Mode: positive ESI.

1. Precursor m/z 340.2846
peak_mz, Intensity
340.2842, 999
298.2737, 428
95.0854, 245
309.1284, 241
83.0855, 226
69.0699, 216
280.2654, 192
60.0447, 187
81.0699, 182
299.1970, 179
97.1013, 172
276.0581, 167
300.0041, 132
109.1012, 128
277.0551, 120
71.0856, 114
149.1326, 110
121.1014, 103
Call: Ion formula C20H38NO3+; adduct and structure open. (p = 1.00). RT = 0.7 min.
Fragment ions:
  60.0447: C2H6NO+
  69.0699: C5H9+
  71.0856: C5H11+
  81.0699: C6H9+
  83.0855: C6H11+
  95.0854: C7H11+
  97.1013: C7H13+
  109.1012: C8H13+
  121.1014: C9H13+
  149.1326: C11H17+
  298.2737: C18H36NO2+ (C2H2O lost)
  340.2842: precursor

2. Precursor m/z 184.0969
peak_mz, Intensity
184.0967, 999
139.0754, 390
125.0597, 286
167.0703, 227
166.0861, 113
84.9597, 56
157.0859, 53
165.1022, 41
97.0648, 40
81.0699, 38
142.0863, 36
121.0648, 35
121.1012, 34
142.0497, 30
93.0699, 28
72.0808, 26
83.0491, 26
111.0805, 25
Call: Ion formula C9H14NO3+; adduct and structure open. (p = 1.00). RT = 0.8 min.
Fragment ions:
  72.0808: C4H10N+
  81.0699: C6H9+
  83.0491: C5H7O+
  93.0699: C7H9+ (C2H5NO3 lost)
  97.0648: C6H9O+ (C3H5NO2 lost)
  111.0805: C7H11O+ (C2H3NO2 lost)
  121.0648: C8H9O+ (CH5NO2 lost)
  125.0597: C7H9O2+ (C2H5NO lost)
  139.0754: C8H11O2+ (CH3NO lost)
  142.0497: C6H8NO3+ (C3H6 lost)
  142.0863: C7H12NO2+ (C2H2O lost)
  157.0859: C8H13O3+ (HCN lost)
  166.0861: C9H12NO2+ (H2O lost)
  167.0703: C9H11O3+ (NH3 lost)
  184.0967: precursor

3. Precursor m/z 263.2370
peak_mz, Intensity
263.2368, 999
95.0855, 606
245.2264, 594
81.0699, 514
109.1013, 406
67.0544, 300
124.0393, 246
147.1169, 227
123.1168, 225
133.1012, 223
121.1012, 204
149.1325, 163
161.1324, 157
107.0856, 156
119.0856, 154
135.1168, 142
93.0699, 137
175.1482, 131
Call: Ion formula C18H31O+; adduct and structure open. (p = 1.00). RT = 0.8 min.
Fragment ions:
  67.0544: C5H7+
  81.0699: C6H9+
  93.0699: C7H9+
  95.0855: C7H11+
  107.0856: C8H11+
  109.1013: C8H13+
  119.0856: C9H11+
  121.1012: C9H13+
  123.1168: C9H15+
  133.1012: C10H13+
  135.1168: C10H15+
  147.1169: C11H15+
  149.1325: C11H17+
  161.1324: C12H17+
  175.1482: C13H19+ (C5H12O lost)
  245.2264: C18H29+ (H2O lost)
  263.2368: precursor

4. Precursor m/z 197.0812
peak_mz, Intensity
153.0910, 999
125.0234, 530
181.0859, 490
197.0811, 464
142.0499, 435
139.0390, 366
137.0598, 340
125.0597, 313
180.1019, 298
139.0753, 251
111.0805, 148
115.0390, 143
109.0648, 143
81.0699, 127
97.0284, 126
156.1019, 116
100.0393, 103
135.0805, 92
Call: Ion formula C10H13O4+; adduct and structure open. (p = 0.99). RT = 0.8 min.
Fragment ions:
  81.0699: C6H9+
  97.0284: C5H5O2+
  109.0648: C7H9O+ (C3H4O3 lost)
  111.0805: C7H11O+ (C3H2O3 lost)
  115.0390: C5H7O3+ (C5H6O lost)
  125.0234: C6H5O3+ (C4H8O lost)
  125.0597: C7H9O2+ (C3H4O2 lost)
  135.0805: C9H11O+ (CH2O3 lost)
  137.0598: C8H9O2+ (C2H4O2 lost)
  139.0390: C7H7O3+ (C3H6O lost)
  139.0753: C8H11O2+ (C2H2O2 lost)
  153.0910: C9H13O2+ (CO2 lost)
  197.0811: precursor

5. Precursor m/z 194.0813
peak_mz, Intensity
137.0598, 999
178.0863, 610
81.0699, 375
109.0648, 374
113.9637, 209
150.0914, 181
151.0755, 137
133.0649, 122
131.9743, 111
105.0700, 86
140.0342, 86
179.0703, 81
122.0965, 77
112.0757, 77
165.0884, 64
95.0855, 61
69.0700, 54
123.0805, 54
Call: Ion formula C10H12NO3+; adduct and structure open. (p = 0.96). RT = 0.8 min.
Fragment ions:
  69.0700: C5H9+
  81.0699: C6H9+
  95.0855: C7H11+ (C3HNO3 lost)
  105.0700: C8H9+ (C2H3NO3 lost)
  109.0648: C7H9O+ (C3H3NO2 lost)
  112.0757: C6H10NO+ (C4H2O2 lost)
  122.0965: C8H12N+ (C2O3 lost)
  123.0805: C8H11O+ (C2HNO2 lost)
  133.0649: C9H9O+ (CH3NO2 lost)
  137.0598: C8H9O2+ (C2H3NO lost)
  140.0342: C6H6NO3+ (C4H6 lost)
  150.0914: C9H12NO+ (CO2 lost)
  151.0755: C9H11O2+ (HNCO lost)

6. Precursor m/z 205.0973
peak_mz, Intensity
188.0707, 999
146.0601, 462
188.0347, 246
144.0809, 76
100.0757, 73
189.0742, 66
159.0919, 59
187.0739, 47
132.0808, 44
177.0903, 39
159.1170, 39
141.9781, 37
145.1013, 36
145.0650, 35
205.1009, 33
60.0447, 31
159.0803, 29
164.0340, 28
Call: [M+H]+ of C11H12N2O2. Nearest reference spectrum Tryptophan, NC(Cc1c[nH]c2ccccc12)C(=O)O; the fit is partial, so an isomer is as likely. The spectrum does not separate it from O=C(O)CNCc1c[nH]c2ccccc12. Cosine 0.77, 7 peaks. RT = 0.8 min.
Fragment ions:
  132.0808: C9H10N+ (C2H3NO2 lost)
  144.0809: C10H10N+ (CH3NO2 lost)
  146.0601: C9H8NO+ (C2H5NO lost)
  159.0919: C10H11N2+ (CH2O2 lost)
  188.0707: C11H10NO2+ (NH3 lost)

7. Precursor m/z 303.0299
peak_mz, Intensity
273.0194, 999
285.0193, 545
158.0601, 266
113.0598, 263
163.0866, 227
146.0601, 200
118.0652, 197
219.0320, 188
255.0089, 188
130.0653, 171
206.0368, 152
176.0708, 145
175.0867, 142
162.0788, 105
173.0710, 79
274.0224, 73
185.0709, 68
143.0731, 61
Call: Ion C12H13Cl2N2O3+, likely [M+H]+ of C12H12Cl2N2O3; structure open. (p = 0.92). RT = 0.9 min.
Fragment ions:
  113.0598: C6H9O2+
  118.0652: C8H8N+
  130.0653: C9H8N+
  146.0601: C9H8NO+
  158.0601: C10H8NO+
  162.0788: C9H10N2O+•
  163.0866: C9H11N2O+
  173.0710: C10H9N2O+
  175.0867: C10H11N2O+
  176.0708: C10H10NO2+
  185.0709: C11H9N2O+
  206.0368: C11H9ClNO+ (CH4ClNO2 lost)
  219.0320: C11H8ClN2O+ (CH5ClO2 lost)
  255.0089: C11H9Cl2N2O+ (CH4O2 lost)
  273.0194: C11H11Cl2N2O2+ (CH2O lost)
  285.0193: C12H11Cl2N2O2+ (H2O lost)

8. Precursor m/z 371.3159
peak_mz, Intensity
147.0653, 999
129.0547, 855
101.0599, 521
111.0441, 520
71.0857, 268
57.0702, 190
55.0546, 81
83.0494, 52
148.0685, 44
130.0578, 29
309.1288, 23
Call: Di(2-ethylhexyl) adipate, C22H42O4, [M+H]+, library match (level 2). SMILES C(CC)CC(CC)COC(=O)CCCCC(=O)OCC(CC)CCCC. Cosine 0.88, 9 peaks. RT = 1.1 min.
Fragment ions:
  55.0546: C4H7+
  57.0702: C4H9+ from *CCCC
  71.0857: C5H11+
  83.0494: C5H7O+
  101.0599: C5H9O2+
  111.0441: C6H7O2+
  129.0547: C6H9O3+
  147.0653: C6H11O4+

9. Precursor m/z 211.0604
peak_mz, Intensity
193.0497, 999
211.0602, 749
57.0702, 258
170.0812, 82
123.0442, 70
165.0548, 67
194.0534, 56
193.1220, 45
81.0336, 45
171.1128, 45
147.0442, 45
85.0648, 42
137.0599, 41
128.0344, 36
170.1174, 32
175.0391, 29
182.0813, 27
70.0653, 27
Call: Ion formula C10H11O5+; adduct and structure open. (p = 1.00). RT = 1.1 min.
Fragment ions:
  81.0336: C5H5O+
  123.0442: C7H7O2+ (C3H4O3 lost)
  137.0599: C8H9O2+ (C2H2O3 lost)
  147.0442: C9H7O2+ (CH2O2 + H2O lost)
  165.0548: C9H9O3+ (CH2O2 lost)
  193.0497: C10H9O4+ (H2O lost)
  211.0602: precursor

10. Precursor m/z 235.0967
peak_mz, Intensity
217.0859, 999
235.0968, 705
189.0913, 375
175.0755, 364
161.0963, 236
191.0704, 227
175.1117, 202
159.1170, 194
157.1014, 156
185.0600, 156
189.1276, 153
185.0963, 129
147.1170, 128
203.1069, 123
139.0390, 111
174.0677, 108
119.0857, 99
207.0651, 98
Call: Ion formula C13H15O4+; adduct and structure open. (p = 1.00). RT = 1.1 min.
Fragment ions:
  119.0857: C9H11+
  139.0390: C7H7O3+ (C6H8O lost)
  147.1170: C11H15+ (C2O4 lost)
  157.1014: C12H13+ (CH2O4 lost)
  161.0963: C11H13O+ (C2H2O3 lost)
  174.0677: C11H10O2+•
  175.0755: C11H11O2+ (C2H4O2 lost)
  185.0600: C12H9O2+ (CH6O2 lost)
  189.0913: C12H13O2+ (CH2O2 lost)
  191.0704: C11H11O3+ (C2H4O lost)
  207.0651: C11H11O4+ (C2H4 lost)
  217.0859: C13H13O3+ (H2O lost)
  235.0968: precursor

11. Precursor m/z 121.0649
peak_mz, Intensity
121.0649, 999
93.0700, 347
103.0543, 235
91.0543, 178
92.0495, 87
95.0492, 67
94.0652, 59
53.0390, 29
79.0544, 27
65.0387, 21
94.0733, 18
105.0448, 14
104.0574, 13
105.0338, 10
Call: Ion formula C8H9O+; adduct and structure open. (p = 1.00). RT = 1.1 min.
Fragment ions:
  53.0390: C4H5+ (C4H4O lost)
  65.0387: C5H5+ (C3H4O lost)
  79.0544: C6H7+ (C2H2O lost)
  91.0543: C7H7+ (CH2O lost)
  93.0700: C7H9+ (CO lost)
  95.0492: C6H7O+ (C2H2 lost)
  103.0543: C8H7+ (H2O lost)
  121.0649: precursor

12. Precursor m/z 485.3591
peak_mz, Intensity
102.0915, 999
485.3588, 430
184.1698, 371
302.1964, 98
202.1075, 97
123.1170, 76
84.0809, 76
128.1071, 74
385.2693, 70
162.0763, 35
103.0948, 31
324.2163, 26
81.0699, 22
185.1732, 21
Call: Ion C26H49N2O6+, likely [M+H]+ of C26H48N2O6; structure open. Class: Piperidines. (p = 0.97). RT = 1.1 min.
Fragment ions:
  84.0809: C5H10N+
  102.0915: C5H12NO+
  123.1170: C9H15+
  128.1071: C7H14NO+
  184.1698: C11H22NO+
  202.1075: C9H16NO4+
  302.1964: C15H28NO5+
  385.2693: C20H37N2O5+
  485.3588: precursor
Structure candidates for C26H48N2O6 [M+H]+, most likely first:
  49% CC1(C)CC(OC(=O)CCC(=O)OC2CC(C)(C)N(CCO)C(C)(C)C2)CC(C)(C)N1CCO
  5% CCON1C(C)(C)CC(OC(=O)CCC(=O)OC2CC(C)(C)N(OCC)C(C)(C)C2)CC1(C)C
  46% other

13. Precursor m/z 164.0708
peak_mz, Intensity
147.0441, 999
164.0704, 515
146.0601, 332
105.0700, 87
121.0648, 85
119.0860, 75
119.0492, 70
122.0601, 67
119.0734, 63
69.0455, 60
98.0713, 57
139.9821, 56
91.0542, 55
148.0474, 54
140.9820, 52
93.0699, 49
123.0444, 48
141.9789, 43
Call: Ion formula C9H10NO2+; adduct and structure open. (p = 0.99). RT = 1.3 min.
Fragment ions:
  91.0542: C7H7+ (C2H3NO2 lost)
  93.0699: C7H9+ (C2HNO2 lost)
  105.0700: C8H9+ (CHNO2 lost)
  119.0492: C8H7O+ (CH3NO lost)
  121.0648: C8H9O+ (HNCO lost)
  122.0601: C7H8NO+ (C2H2O lost)
  123.0444: C7H7O2+ (C2H3N lost)
  146.0601: C9H8NO+ (H2O lost)
  147.0441: C9H7O2+ (NH3 lost)
  164.0704: precursor
Structure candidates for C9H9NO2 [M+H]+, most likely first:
  21% 3-(4-hydroxyphenyl)prop-2-enamide, NC(=O)C=Cc1ccc(O)cc1
  79% other

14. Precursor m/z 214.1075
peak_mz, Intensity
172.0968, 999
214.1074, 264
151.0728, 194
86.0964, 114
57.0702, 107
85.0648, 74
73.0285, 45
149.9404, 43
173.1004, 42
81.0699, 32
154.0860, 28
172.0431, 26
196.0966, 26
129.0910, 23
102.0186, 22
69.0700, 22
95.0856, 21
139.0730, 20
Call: Ion formula C10H16NO4+; adduct and structure open. (p = 1.00). RT = 1.3 min.
Fragment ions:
  57.0702: C4H9+
  73.0285: C3H5O2+
  85.0648: C5H9O+
  86.0964: C5H12N+
  172.0968: C8H14NO3+ (C2H2O lost)
  214.1074: precursor

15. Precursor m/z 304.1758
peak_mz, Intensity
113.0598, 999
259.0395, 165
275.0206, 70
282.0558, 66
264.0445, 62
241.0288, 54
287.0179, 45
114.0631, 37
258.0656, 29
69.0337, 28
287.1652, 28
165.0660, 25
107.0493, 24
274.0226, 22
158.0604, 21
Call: Ion formula C14H26NO6+; adduct and structure open. (p = 0.96). RT = 1.3 min.
Fragment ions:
  113.0598: C6H9O2+

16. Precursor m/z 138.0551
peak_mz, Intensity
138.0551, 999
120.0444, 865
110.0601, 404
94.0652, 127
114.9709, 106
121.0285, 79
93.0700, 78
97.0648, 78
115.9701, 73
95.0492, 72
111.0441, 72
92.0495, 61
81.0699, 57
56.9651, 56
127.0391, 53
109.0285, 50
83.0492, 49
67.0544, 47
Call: Ion formula C7H8NO2+; adduct and structure open. (p = 1.00). RT = 1.3 min.
Fragment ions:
  67.0544: C5H7+ (C2HNO2 lost)
  83.0492: C5H7O+ (C2HNO lost)
  92.0495: C6H6N+ (CH2O2 lost)
  94.0652: C6H8N+ (CO2 lost)
  95.0492: C6H7O+ (HNCO lost)
  109.0285: C6H5O2+ (CH3N lost)
  110.0601: C6H8NO+ (CO lost)
  111.0441: C6H7O2+ (HCN lost)
  120.0444: C7H6NO+ (H2O lost)
  121.0285: C7H5O2+ (NH3 lost)
  138.0551: precursor

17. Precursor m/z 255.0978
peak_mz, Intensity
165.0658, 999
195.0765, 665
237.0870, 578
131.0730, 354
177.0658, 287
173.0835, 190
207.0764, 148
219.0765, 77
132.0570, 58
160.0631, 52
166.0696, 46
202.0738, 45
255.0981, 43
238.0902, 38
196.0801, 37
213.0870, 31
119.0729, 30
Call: Ion formula C11H15N2O5+; adduct and structure open. (p = 1.00). RT = 1.4 min.
Fragment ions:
  131.0730: C9H9N+•
  165.0658: C8H9N2O2+ (C3H6O3 lost)
  177.0658: C9H9N2O2+ (C2H6O3 lost)
  195.0765: C9H11N2O3+ (C2H4O2 lost)
  207.0764: C10H11N2O3+ (CH4O2 lost)
  219.0765: C11H11N2O3+ (2 H2O lost)
  237.0870: C11H13N2O4+ (H2O lost)
  255.0981: precursor

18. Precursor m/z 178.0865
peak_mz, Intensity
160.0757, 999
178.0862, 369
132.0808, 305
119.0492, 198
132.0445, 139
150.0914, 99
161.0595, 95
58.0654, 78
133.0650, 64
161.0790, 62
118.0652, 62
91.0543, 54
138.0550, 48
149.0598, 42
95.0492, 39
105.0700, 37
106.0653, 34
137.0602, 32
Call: Ion formula C10H12NO2+; adduct and structure open. (p = 1.00). RT = 1.7 min.
Fragment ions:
  58.0654: C3H8N+
  91.0543: C7H7+ (C3H5NO2 lost)
  118.0652: C8H8N+ (C2H4O2 lost)
  119.0492: C8H7O+ (C2H5NO lost)
  132.0445: C8H6NO+ (C2H6O lost)
  132.0808: C9H10N+ (CH2O2 lost)
  133.0650: C9H9O+ (CH3NO lost)
  138.0550: C7H8NO2+ (C3H4 lost)
  149.0598: C9H9O2+ (CH3N lost)
  150.0914: C9H12NO+ (CO lost)
  160.0757: C10H10NO+ (H2O lost)
  161.0595: C10H9O2+ (NH3 lost)
  178.0862: precursor
Structure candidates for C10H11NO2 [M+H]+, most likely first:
  11% 5-Hydroxytryptophol, OCCc1c[nH]c2ccc(O)cc12
  4% 2-(1H-indol-3-yl)ethane-1,1-diol, OC(O)Cc1c[nH]c2ccccc12
  85% other

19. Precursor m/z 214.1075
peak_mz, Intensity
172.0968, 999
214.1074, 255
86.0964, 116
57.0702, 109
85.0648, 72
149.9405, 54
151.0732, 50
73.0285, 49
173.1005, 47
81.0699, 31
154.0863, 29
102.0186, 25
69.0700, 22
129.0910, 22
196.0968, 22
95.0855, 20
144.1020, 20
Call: Ion formula C10H16NO4+; adduct and structure open. (p = 1.00). RT = 1.7 min.
Fragment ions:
  57.0702: C4H9+
  73.0285: C3H5O2+
  85.0648: C5H9O+
  86.0964: C5H12N+
  172.0968: C8H14NO3+ (C2H2O lost)
  214.1074: precursor

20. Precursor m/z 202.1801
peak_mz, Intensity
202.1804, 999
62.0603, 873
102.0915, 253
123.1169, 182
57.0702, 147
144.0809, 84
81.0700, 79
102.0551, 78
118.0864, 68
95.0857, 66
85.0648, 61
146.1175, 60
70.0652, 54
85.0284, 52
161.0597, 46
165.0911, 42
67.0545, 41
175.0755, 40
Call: Ion formula C11H24NO2+; adduct and structure open. (p = 0.93). RT = 1.7 min.
Fragment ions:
  57.0702: C4H9+
  62.0603: C2H8NO+
  67.0545: C5H7+
  70.0652: C4H8N+
  81.0700: C6H9+
  85.0284: C4H5O2+
  85.0648: C5H9O+
  95.0857: C7H11+
  102.0551: C4H8NO2+
  102.0915: C5H12NO+
  118.0864: C5H12NO2+ (C6H12 lost)
  123.1169: C9H15+ (C2H9NO2 lost)
  146.1175: C7H16NO2+ (C4H8 lost)
  202.1804: precursor
Structure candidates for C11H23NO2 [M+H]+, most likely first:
  26% N-(2-hydroxyethyl)nonanamide, CCCCCCCCC(=O)NCCO
  8% 4-Hydroxy-1-(2-hydroxyethyl)-2,2,6,6-tetramethylpiperidine, CC1(C)CC(O)CC(C)(C)N1CCO
  66% other

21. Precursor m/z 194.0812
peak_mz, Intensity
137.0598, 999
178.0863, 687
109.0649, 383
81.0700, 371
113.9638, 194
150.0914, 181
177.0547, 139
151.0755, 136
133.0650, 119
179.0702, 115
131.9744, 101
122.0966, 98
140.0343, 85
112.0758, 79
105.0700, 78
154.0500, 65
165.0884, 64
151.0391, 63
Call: Ion formula C10H12NO3+; adduct and structure open. (p = 0.96). RT = 1.8 min.
Fragment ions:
  81.0700: C6H9+
  105.0700: C8H9+ (C2H3NO3 lost)
  109.0649: C7H9O+ (C3H3NO2 lost)
  112.0758: C6H10NO+ (C4H2O2 lost)
  122.0966: C8H12N+ (C2O3 lost)
  133.0650: C9H9O+ (CH3NO2 lost)
  137.0598: C8H9O2+ (C2H3NO lost)
  140.0343: C6H6NO3+ (C4H6 lost)
  150.0914: C9H12NO+ (CO2 lost)
  151.0391: C8H7O3+ (C2H5N lost)
  151.0755: C9H11O2+ (HNCO lost)
  154.0500: C7H8NO3+ (C3H4 lost)
  177.0547: C10H9O3+ (NH3 lost)

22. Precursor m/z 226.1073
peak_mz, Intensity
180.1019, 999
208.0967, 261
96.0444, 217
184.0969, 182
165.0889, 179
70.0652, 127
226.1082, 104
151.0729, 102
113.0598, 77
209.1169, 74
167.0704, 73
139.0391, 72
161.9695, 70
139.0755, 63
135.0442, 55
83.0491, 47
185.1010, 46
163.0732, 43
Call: Ion C11H16NO4+, likely [M+H]+ of C11H15NO4; structure open. (p = 0.92). RT = 1.9 min.
Fragment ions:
  70.0652: C4H8N+
  83.0491: C5H7O+
  96.0444: C5H6NO+
  113.0598: C6H9O2+
  135.0442: C8H7O2+ (C3H9NO2 lost)
  139.0391: C7H7O3+ (C4H9NO lost)
  139.0755: C8H11O2+ (C3H5NO2 lost)
  167.0704: C9H11O3+ (C2H5NO lost)
  180.1019: C10H14NO2+ (CH2O2 lost)
  184.0969: C9H14NO3+ (C2H2O lost)
  208.0967: C11H14NO3+ (H2O lost)
  226.1082: precursor

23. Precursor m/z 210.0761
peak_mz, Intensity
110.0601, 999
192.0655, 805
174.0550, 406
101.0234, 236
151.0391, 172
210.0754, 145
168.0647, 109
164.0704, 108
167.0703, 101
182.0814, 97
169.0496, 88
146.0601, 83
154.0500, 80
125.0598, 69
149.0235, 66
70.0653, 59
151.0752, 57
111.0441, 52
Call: Ion C10H12NO4+, likely [M+H]+ of C10H11NO4; structure open. (p = 0.98). RT = 2.0 min.
Fragment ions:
  70.0653: C4H8N+
  101.0234: C4H5O3+
  110.0601: C6H8NO+
  111.0441: C6H7O2+ (C4H5NO2 lost)
  125.0598: C7H9O2+ (C3H3NO2 lost)
  146.0601: C9H8NO+ (CH2O2 + H2O lost)
  149.0235: C8H5O3+ (C2H7NO lost)
  151.0391: C8H7O3+ (C2H5NO lost)
  151.0752: C9H11O2+ (CHNO2 lost)
  154.0500: C7H8NO3+ (C3H4O lost)
  164.0704: C9H10NO2+ (CH2O2 lost)
  167.0703: C9H11O3+ (HNCO lost)
  168.0647: C8H10NO3+ (C2H2O lost)
  169.0496: C8H9O4+ (C2H3N lost)
  174.0550: C10H8NO2+ (2 H2O lost)
  182.0814: C9H12NO3+ (CO lost)
  192.0655: C10H10NO3+ (H2O lost)
  210.0754: precursor
Structure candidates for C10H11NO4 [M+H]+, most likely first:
  38% 4-(2-hydroxyanilino)-4-oxobutanoic acid, O=C(O)CCC(=O)Nc1ccccc1O
  6% 4-(2-amino-5-hydroxyphenyl)-4-oxobutanoic acid, Nc1ccc(O)cc1C(=O)CCC(=O)O
  56% other

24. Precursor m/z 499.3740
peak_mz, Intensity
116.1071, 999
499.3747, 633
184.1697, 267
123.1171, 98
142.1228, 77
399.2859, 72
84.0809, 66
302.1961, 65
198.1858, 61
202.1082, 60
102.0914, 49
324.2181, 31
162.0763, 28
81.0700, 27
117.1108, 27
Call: Ion C27H51N2O6+, likely [M+H]+ of C27H50N2O6; structure open. (p = 0.94). RT = 2.1 min.
Fragment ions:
  84.0809: C5H10N+
  102.0914: C5H12NO+
  116.1071: C6H14NO+
  123.1171: C9H15+
  142.1228: C8H16NO+
  184.1697: C11H22NO+
  198.1858: C12H24NO+
  202.1082: C9H16NO4+
  302.1961: C15H28NO5+
  399.2859: C21H39N2O5+
  499.3747: precursor

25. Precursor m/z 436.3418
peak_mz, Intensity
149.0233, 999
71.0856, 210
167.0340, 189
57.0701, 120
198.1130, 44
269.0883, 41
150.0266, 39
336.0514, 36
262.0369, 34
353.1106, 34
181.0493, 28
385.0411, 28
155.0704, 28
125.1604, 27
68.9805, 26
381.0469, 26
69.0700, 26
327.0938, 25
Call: Ion C26H46NO4+, likely [M+NH4]+ of C26H42O4; structure open. Class: Benzene and substituted derivatives. (p = 0.90). RT = 2.2 min.
Fragment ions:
  57.0701: C4H9+
  71.0856: C5H11+
  149.0233: C8H5O3+
  167.0340: C8H7O4+
  198.1130: C10H16NO3+
Structure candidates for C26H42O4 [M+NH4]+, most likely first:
  11% Dinonyl phthalate, CCCCCCCCCOC(=O)c1ccccc1C(=O)OCCCCCCCCC
  5% Octyl decyl phthalate, CCCCCCCCCCOC(=O)c1ccccc1C(=O)OCCCCCCCC
  4% 1-O-heptyl 2-O-undecyl benzene-1,2-dicarboxylate, CCCCCCCCCCCOC(=O)c1ccccc1C(=O)OCCCCCCC
  3% bis(2-ethylheptyl) benzene-1,2-dicarboxylate, CCCCCC(CC)COC(=O)c1ccccc1C(=O)OCC(CC)CCCCC
  77% other

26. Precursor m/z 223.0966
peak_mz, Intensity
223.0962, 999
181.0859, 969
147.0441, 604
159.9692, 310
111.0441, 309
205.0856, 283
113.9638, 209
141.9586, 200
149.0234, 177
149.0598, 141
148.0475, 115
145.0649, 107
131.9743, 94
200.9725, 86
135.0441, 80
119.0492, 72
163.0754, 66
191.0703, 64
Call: Ion C12H15O4+, likely [M+H]+ of C12H14O4; structure open. (p = 0.91). RT = 2.3 min.
Fragment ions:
  111.0441: C6H7O2+
  119.0492: C8H7O+
  135.0441: C8H7O2+ (C4H8O2 lost)
  145.0649: C10H9O+ (C2H6O3 lost)
  147.0441: C9H7O2+ (C3H8O2 lost)
  149.0234: C8H5O3+ (C4H10O lost)
  149.0598: C9H9O2+ (C3H6O2 lost)
  163.0754: C10H11O2+ (C2H4O2 lost)
  181.0859: C10H13O3+ (C2H2O lost)
  191.0703: C11H11O3+ (CH4O lost)
  205.0856: C12H13O3+ (H2O lost)
  223.0962: precursor

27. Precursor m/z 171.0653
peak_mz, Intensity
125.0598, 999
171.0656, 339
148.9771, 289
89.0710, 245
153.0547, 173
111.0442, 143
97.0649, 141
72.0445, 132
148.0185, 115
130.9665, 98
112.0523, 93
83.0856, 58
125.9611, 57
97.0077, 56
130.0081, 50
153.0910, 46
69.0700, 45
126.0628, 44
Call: Ion C8H11O4+, likely [M+H]+ of C8H10O4; structure open. (p = 0.99). RT = 2.3 min.
Fragment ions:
  69.0700: C5H9+
  83.0856: C6H11+ (C2O4 lost)
  97.0649: C6H9O+ (C2H2O3 lost)
  111.0442: C6H7O2+ (C2H4O2 lost)
  125.0598: C7H9O2+ (CH2O2 lost)
  153.0547: C8H9O3+ (H2O lost)
  171.0656: precursor
Structure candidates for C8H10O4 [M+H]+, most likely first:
  15% Penicillic acid, C=C(C)C(=O)C(=CC(=O)O)OC
  6% 5-hydroxy-4-methoxy-5-prop-1-en-2-ylfuran-2-one, C=C(C)C1(O)OC(=O)C=C1OC
  79% other

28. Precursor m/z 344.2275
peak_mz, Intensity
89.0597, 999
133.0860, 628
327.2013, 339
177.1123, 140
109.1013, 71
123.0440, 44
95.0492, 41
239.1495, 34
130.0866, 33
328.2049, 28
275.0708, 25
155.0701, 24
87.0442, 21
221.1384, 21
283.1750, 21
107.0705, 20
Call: Best structure, with high confidence: heptaethylene glycol, OCCOCCOCCOCCOCCOCCOCCO (C14H30O8, [M+NH4]+). Class: Organooxygen compounds. (p = 0.95). RT = 2.4 min.
Fragment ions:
  89.0597: C4H9O2+ from *CCOCCO
  95.0492: C6H7O+
  109.1013: C8H13+
  123.0440: C7H7O2+
  133.0860: C6H13O3+ from *CCOCCOCCO
  177.1123: C8H17O4+ from *CCOCCOCCOCCO
  327.2013: C14H31O8+ (NH3 lost)
Structure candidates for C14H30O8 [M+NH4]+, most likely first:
  95% heptaethylene glycol, OCCOCCOCCOCCOCCOCCOCCO
  5% other

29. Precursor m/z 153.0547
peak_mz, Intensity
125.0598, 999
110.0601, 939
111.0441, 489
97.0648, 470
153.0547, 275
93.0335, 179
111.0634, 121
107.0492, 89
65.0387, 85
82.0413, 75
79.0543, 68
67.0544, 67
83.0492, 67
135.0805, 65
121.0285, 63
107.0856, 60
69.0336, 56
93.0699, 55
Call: Ion formula C8H9O3+; adduct and structure open. (p = 1.00). RT = 2.4 min.
Fragment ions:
  65.0387: C5H5+ (C3H4O3 lost)
  67.0544: C5H7+ (C3H2O3 lost)
  69.0336: C4H5O+ (C4H4O2 lost)
  79.0543: C6H7+ (C2H2O3 lost)
  83.0492: C5H7O+ (C3H2O2 lost)
  93.0335: C6H5O+ (C2H4O2 lost)
  97.0648: C6H9O+ (C2O2 lost)
  107.0492: C7H7O+ (CH2O2 lost)
  111.0441: C6H7O2+ (C2H2O lost)
  121.0285: C7H5O2+ (CH4O lost)
  125.0598: C7H9O2+ (CO lost)
  153.0547: precursor

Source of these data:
Study organism: Alternaria
MS platform: Q Exactive
Sample: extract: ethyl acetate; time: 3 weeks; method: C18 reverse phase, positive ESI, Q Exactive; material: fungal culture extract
Data set: Chemical and Genetic Fungal Diversity
Keywords: LCMS, ALTERNARIA
